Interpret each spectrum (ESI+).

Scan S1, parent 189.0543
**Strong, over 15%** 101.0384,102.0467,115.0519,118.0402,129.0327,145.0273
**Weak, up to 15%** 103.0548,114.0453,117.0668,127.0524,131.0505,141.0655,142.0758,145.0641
The ion is C11H9O3+. RT = 466 s.
Annotated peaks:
145.0641 C10H9O+ (CO2 lost)
145.0273 C9H5O2+ (C2H4O lost)
129.0327 C9H5O+ (C2H4O2 lost)
118.0402 C8H6O+•
102.0467 C8H6+•
101.0384 C8H5+ (C3H4O3 lost)

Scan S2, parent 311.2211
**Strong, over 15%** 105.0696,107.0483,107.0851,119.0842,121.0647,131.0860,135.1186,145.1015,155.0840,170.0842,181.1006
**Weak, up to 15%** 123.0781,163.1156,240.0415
The ion is C18H31O4+. RT = 474 s.
Annotated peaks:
155.0840 C12H11+
121.0647 C8H9O+
119.0842 C9H11+
107.0851 C8H11+
107.0483 C7H7O+
105.0696 C8H9+

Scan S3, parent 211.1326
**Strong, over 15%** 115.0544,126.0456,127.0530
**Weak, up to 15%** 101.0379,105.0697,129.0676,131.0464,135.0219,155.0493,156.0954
Likely formula C12H18O3 ([M+H]+, ion C12H19O3+). RT = 474 s.
Annotated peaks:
127.0530 C10H7+ (C2H12O3 lost)
115.0544 C9H7+ (C3H12O3 lost)
105.0697 C8H9+
101.0379 C8H5+

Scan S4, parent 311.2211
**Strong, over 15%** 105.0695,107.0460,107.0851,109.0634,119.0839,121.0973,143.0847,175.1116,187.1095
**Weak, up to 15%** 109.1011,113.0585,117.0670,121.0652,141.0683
The ion is C18H31O4+. RT = 477 s.
Annotated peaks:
143.0847 C11H11+
141.0683 C11H9+
121.0652 C8H9O+
113.0585 C6H9O2+
109.1011 C8H13+
109.0634 C7H9O+
107.0851 C8H11+
105.0695 C8H9+

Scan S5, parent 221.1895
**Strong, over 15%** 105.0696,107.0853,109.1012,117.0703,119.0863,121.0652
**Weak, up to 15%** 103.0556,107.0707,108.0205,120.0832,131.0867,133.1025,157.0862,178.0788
The ion is C15H25O+. This ion alone may not settle the call. RT = 478 s.
Annotated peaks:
109.1012 C8H13+
107.0853 C8H11+
105.0696 C8H9+

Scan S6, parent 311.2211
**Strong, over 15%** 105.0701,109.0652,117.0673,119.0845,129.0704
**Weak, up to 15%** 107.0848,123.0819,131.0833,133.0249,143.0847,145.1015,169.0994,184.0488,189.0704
The ion is C18H31O4+. RT = 479 s.
Annotated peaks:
169.0994 C13H13+
143.0847 C11H11+
119.0845 C9H11+
109.0652 C7H9O+
107.0848 C8H11+
105.0701 C8H9+

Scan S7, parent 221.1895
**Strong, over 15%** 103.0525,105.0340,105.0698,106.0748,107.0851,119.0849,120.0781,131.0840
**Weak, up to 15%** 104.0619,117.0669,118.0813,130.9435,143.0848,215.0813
The ion is C15H25O+. This ion alone may not settle the call. RT = 479 s.
Annotated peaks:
119.0849 C9H11+
107.0851 C8H11+
105.0698 C8H9+

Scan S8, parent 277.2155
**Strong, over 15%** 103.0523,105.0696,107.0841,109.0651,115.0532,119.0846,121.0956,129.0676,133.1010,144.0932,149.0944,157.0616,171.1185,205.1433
The ion is C18H29O2+. RT = 483 s.
Annotated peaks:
149.0944 C10H13O+
144.0932 C11H12+•
119.0846 C9H11+
115.0532 C9H7+
109.0651 C7H9O+
107.0841 C8H11+
105.0696 C8H9+
Structure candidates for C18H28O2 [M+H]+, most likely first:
Bolandiol, CC12CCC3C4CCC(O)C=C4CCC3C1CCC2O 23%
19 norandrosterone, CC12CCC3C4CCC(O)CC4CCC3C1CCC2=O 14%
19-Nor-5-androstenediol, CC12CCC3C4CCC(O)CC4=CCC3C1CCC2O 11%
something else 52%

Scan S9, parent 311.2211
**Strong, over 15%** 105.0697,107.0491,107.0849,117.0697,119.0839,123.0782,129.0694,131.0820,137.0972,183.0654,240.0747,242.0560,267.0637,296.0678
The ion is C18H31O4+. RT = 484 s.
Annotated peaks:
129.0694 C10H9+
117.0697 C9H9+
107.0849 C8H11+
107.0491 C7H7O+
105.0697 C8H9+

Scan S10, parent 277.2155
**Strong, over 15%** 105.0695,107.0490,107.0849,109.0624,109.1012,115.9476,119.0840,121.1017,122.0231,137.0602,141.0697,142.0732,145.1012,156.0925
The ion is C18H29O2+. RT = 484 s.
Annotated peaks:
145.1012 C11H13+
141.0697 C11H9+
119.0840 C9H11+
109.1012 C8H13+
107.0849 C8H11+
107.0490 C7H7O+
105.0695 C8H9+
Structure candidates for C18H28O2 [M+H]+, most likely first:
Bolandiol, CC12CCC3C4CCC(O)C=C4CCC3C1CCC2O 23%
19-Nor-5-androstenediol, CC12CCC3C4CCC(O)CC4=CCC3C1CCC2O 7%
something else 70%

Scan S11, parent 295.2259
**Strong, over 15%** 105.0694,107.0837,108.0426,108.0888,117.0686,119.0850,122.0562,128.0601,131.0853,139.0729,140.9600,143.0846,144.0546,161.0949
The ion is C18H31O3+. RT = 485 s.
Annotated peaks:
161.0949 C11H13O+
143.0846 C11H11+
131.0853 C10H11+
119.0850 C9H11+
117.0686 C9H9+
105.0694 C8H9+

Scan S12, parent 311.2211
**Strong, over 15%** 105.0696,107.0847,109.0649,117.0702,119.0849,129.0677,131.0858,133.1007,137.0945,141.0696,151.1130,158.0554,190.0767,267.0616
The ion is C18H31O4+. RT = 485 s.
Annotated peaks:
141.0696 C11H9+
137.0945 C9H13O+
131.0858 C10H11+
119.0849 C9H11+
117.0702 C9H9+
109.0649 C7H9O+
107.0847 C8H11+
105.0696 C8H9+

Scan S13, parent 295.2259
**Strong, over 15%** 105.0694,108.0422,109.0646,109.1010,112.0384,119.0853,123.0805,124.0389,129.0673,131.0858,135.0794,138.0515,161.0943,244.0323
The ion is C18H31O3+. RT = 491 s.
Annotated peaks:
135.0794 C9H11O+
131.0858 C10H11+
123.0805 C8H11O+
119.0853 C9H11+
109.1010 C8H13+
109.0646 C7H9O+
105.0694 C8H9+

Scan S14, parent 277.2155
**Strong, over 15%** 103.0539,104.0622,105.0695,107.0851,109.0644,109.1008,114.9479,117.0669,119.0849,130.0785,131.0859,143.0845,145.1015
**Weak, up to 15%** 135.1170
The ion is C18H29O2+. RT = 497 s.
Annotated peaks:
143.0845 C11H11+
135.1170 C10H15+
119.0849 C9H11+
109.1008 C8H13+
109.0644 C7H9O+
107.0851 C8H11+
105.0695 C8H9+
104.0622 C8H8+•
103.0539 C8H7+

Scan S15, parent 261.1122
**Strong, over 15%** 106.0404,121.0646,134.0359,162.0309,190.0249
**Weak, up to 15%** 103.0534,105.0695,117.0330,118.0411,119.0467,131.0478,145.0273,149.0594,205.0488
Likely formula C15H16O4 ([M+H]+, ion C15H17O4+). Class: Coumarins and derivatives. RT = 499 s.
Annotated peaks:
205.0488 C11H9O4+ (C4H8 lost)
190.0249 C10H6O4+•
162.0309 C9H6O3+•
149.0594 C9H9O2+
145.0273 C9H5O2+
134.0359 C8H6O2+•
131.0478 C9H7O+
121.0646 C8H9O+
117.0330 C8H5O+
106.0404 C7H6O+•
103.0534 C8H7+

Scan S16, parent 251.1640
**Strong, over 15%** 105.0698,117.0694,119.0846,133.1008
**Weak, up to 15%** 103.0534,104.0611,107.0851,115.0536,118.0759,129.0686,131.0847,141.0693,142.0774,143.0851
Likely formula C15H22O3 ([M+H]+, ion C15H23O3+). RT = 500 s.
Annotated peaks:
131.0847 C10H11+
129.0686 C10H9+
119.0846 C9H11+
117.0694 C9H9+
115.0536 C9H7+
107.0851 C8H11+
105.0698 C8H9+
103.0534 C8H7+

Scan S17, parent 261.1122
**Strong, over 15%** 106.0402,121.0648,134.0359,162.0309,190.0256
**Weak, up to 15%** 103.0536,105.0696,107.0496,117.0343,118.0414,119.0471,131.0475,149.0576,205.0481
Likely formula C15H16O4 ([M+H]+, ion C15H17O4+). Class: Coumarins and derivatives. RT = 500 s.
Annotated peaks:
205.0481 C11H9O4+ (C4H8 lost)
190.0256 C10H6O4+•
162.0309 C9H6O3+•
134.0359 C8H6O2+•
131.0475 C9H7O+
121.0648 C8H9O+
106.0402 C7H6O+•
103.0536 C8H7+

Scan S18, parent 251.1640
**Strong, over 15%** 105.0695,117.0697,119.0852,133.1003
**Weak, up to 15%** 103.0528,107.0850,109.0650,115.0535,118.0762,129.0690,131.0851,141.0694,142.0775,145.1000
Likely formula C15H22O3 ([M+H]+, ion C15H23O3+). RT = 501 s.
Annotated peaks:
145.1000 C11H13+
131.0851 C10H11+
129.0690 C10H9+
119.0852 C9H11+
118.0762 C9H10+•
117.0697 C9H9+
115.0535 C9H7+
107.0850 C8H11+
105.0695 C8H9+

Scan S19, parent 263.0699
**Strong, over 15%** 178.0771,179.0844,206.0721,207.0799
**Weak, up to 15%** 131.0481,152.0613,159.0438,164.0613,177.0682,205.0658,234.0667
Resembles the [M+H]+ spectrum of Tanshinone I (Cc1coc2c1C(=O)C(=O)c1c-2ccc2c(C)cccc12, m/z 277.0859); the precursor differs by -CH2. 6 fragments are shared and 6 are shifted. That gives C17H10O3 ([M+H]+). The link is tentative. RT = 502 s.
Annotated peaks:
207.0799 C15H11O+ (C2O2 lost)
206.0721 C15H10O+•
179.0844 C14H11+ (C3O3 lost)
178.0771 C14H10+•
177.0682 C14H9+ (C3H2O3 lost)

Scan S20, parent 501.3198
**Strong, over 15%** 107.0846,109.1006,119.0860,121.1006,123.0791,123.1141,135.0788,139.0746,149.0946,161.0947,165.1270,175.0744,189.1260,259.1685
The ion is C30H45O6+. RT = 504 s.
Annotated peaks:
259.1685 C17H23O2+
189.1260 C13H17O+
175.0744 C11H11O2+
165.1270 C11H17O+
161.0947 C11H13O+
149.0946 C10H13O+
139.0746 C8H11O2+
135.0788 C9H11O+
123.0791 C8H11O+
109.1006 C8H13+
107.0846 C8H11+

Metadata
Species: Oldenlandia diffusa
MS platform: 6545 Q-TOF LC/MS
Preparation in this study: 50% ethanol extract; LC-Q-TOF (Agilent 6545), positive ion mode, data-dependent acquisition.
Sample metadata: material: herbal medicine (traditional Chinese medicine) extract; extract: 50% ethanol
Data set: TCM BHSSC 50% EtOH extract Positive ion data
